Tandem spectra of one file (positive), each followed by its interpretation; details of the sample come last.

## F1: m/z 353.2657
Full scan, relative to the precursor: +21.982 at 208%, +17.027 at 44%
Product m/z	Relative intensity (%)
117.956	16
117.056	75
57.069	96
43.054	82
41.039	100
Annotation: Unassigned. Observed at 24.6 min. CE 20.

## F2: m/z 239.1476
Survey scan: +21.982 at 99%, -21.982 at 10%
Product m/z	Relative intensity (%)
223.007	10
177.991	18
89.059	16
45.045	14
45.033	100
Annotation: C10H23O6+; most likely C10H22O6 as [M+H]+. No structure assigned. Class: Organooxygen compounds. (p = 0.96). Observed at 24.8 min. CE 20.
Annotated peaks: 89.059 = C4H9O2+ (loss of C6H14O4); 45.033 = C2H5O+ (loss of C8H18O5)
Possible structures for C10H22O6 [M+H]+ (probability): pentaethylene glycol, OCCOCCOCCOCCOCCO: 0.12; not listed: 0.88

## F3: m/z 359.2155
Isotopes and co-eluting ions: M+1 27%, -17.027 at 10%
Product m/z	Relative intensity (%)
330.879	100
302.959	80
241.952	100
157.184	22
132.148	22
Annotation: Not annotated. Observed at 24.8 min. CE 20.

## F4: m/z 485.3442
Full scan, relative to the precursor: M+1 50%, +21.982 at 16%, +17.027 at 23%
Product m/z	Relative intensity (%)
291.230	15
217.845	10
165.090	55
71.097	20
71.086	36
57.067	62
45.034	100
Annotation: Not annotated. Observed at 24.9 min. CE 20.

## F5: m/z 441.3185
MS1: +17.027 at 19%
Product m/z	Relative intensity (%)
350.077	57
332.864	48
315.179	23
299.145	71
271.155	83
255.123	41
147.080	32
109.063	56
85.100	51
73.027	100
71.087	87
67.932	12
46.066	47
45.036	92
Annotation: Unassigned. Observed at 24.9 min. CE 20.

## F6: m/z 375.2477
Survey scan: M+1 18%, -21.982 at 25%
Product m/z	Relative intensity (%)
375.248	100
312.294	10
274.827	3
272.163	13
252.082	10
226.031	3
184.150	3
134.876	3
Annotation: Unknown. Observed at 25.1 min. CE 20.

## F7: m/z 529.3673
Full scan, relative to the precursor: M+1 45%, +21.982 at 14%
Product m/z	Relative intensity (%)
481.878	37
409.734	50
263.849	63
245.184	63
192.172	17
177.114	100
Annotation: Unknown. Observed at 25.2 min. CE 20.

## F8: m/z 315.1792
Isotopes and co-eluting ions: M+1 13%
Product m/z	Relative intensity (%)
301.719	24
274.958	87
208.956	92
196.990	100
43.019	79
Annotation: No confident match or formula. Observed at 25.2 min. CE 20.

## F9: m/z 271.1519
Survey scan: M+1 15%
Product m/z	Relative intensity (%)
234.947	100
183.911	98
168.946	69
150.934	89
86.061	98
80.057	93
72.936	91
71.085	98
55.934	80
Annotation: Not annotated. Observed at 25.3 min. CE 20.

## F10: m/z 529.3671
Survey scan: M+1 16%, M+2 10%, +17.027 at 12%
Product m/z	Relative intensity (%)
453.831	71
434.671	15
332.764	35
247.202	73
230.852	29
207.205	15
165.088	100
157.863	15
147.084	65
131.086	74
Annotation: No annotation. Observed at 25.4 min. CE 20.

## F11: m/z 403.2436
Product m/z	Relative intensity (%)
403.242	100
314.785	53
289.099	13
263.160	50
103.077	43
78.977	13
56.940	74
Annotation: Unknown. Observed at 25.6 min. CE 20.

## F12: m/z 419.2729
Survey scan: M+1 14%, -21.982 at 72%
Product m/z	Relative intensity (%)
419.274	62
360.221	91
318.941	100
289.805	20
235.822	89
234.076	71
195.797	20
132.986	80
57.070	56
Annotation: Unknown. Observed at 25.8 min. CE 20.

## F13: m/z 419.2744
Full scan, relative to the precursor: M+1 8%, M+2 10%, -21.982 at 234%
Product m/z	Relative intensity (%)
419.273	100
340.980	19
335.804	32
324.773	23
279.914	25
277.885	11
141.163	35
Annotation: Unassigned. Observed at 25.8 min. CE 20.

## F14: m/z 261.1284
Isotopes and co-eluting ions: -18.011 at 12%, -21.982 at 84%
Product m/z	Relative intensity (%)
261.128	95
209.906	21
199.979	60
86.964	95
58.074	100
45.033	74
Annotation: Unknown. Observed at 25.9 min. CE 20.

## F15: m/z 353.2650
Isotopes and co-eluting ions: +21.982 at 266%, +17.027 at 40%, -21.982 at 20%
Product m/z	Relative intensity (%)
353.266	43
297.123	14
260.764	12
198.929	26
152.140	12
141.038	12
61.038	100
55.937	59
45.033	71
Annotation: No annotation. Observed at 26.0 min. CE 20.

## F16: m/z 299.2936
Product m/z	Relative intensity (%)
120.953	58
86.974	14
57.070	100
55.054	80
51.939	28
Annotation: Ion formula C19H39O2+; adduct and structure open. (p = 1.00). Observed at 26.1 min. CE 20.
Annotated peaks: 57.070 = C4H9+; 55.054 = C4H7+
Possible structures for C19H38O2 [M+H]+ (probability): Methyl stearate, CCCCCCCCCCCCCCCCCC(=O)OC: 0.30; FA 19:0, CCCCCCCCCCCCCCCCCCC(=O)O: 0.15; Ethyl heptadecanoate, CCCCCCCCCCCCCCCCC(=O)OCC: 0.05; not listed: 0.50

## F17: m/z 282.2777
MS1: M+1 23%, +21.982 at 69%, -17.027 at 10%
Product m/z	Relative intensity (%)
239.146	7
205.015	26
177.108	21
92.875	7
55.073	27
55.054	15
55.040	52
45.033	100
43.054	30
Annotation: Ion formula C18H36NO+; adduct and structure open. (p = 0.95). Observed at 26.2 min. CE 20.
Annotated peaks: 55.054 = C4H7+; 45.033 = C2H5O+; 43.054 = C3H7+
Possible structures for C18H37NO2 [M+H-H2O]+ (probability): Palmitoylethanolamide, CCCCCCCCCCCCCCCC(=O)NCCO: 0.13; not listed: 0.87

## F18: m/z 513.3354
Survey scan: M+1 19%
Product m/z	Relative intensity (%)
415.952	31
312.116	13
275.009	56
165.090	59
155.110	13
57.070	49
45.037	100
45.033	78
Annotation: Unassigned. Observed at 26.3 min. CE 20.

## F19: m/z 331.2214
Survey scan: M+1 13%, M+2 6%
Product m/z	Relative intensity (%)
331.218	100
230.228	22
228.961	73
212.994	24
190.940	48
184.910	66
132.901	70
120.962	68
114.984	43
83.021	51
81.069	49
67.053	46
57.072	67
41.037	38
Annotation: No confident match or formula. Observed at 26.3 min. CE 20.

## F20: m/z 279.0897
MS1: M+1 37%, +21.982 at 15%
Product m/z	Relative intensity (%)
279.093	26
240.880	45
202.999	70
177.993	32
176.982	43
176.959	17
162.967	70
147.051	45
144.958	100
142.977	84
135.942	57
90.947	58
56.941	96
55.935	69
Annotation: Unknown. Observed at 26.5 min. CE 20.

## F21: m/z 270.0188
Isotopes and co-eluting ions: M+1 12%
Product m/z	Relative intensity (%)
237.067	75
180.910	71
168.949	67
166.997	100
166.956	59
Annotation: Unassigned. Observed at 26.5 min. CE 20.

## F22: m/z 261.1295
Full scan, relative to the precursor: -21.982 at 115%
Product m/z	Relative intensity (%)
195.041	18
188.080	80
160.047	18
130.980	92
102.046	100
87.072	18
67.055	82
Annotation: Unknown. Observed at 26.6 min. CE 20.

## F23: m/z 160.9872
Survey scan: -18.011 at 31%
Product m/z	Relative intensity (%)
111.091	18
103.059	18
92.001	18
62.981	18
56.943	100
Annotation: No annotation. Observed at 26.6 min. CE 20.

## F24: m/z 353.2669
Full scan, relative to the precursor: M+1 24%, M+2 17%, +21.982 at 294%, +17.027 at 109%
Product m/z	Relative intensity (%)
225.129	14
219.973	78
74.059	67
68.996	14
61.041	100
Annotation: No confident match or formula. Observed at 26.6 min. CE 20.

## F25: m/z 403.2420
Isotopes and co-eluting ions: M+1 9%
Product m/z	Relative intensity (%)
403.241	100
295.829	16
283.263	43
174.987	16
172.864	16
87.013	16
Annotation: Not annotated. Observed at 26.6 min. CE 20.

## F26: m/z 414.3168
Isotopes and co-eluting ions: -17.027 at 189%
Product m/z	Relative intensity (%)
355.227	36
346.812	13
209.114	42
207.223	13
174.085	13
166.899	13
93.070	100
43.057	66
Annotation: No annotation. Observed at 26.6 min. CE 20.

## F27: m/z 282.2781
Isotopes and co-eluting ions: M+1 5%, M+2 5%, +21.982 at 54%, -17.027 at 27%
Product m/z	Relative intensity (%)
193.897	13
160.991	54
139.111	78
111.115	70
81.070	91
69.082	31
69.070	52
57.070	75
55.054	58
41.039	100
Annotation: Ion formula C18H36NO+; adduct and structure open. (p = 0.93). Observed at 26.7 min. CE 20.
Annotated peaks: 139.111 = C9H15O+ (loss of C9H21N); 81.070 = C6H9+; 69.070 = C5H9+; 57.070 = C4H9+; 55.054 = C4H7+; 41.039 = C3H5+

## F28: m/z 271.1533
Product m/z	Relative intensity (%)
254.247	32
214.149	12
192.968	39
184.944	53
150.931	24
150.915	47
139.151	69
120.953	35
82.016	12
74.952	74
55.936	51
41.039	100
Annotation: No annotation. Observed at 26.7 min. CE 20.

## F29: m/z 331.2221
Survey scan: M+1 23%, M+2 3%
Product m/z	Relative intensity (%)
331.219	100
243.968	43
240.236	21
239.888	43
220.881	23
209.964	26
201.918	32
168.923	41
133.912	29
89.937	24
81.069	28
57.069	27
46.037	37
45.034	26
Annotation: No annotation. Observed at 26.8 min. CE 20.

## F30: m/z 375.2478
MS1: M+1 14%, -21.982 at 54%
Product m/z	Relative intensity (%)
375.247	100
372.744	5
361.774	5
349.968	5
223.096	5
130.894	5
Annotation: Unassigned. Observed at 26.8 min. CE 20.

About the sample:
Source: Homo sapiens
MS platform: Bruker TIMS tof MS
Preparation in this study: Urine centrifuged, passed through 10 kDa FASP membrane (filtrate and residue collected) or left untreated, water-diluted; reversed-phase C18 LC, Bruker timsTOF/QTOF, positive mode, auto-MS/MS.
Extract: FASP residue (concentrate)
Material: urine
Sample: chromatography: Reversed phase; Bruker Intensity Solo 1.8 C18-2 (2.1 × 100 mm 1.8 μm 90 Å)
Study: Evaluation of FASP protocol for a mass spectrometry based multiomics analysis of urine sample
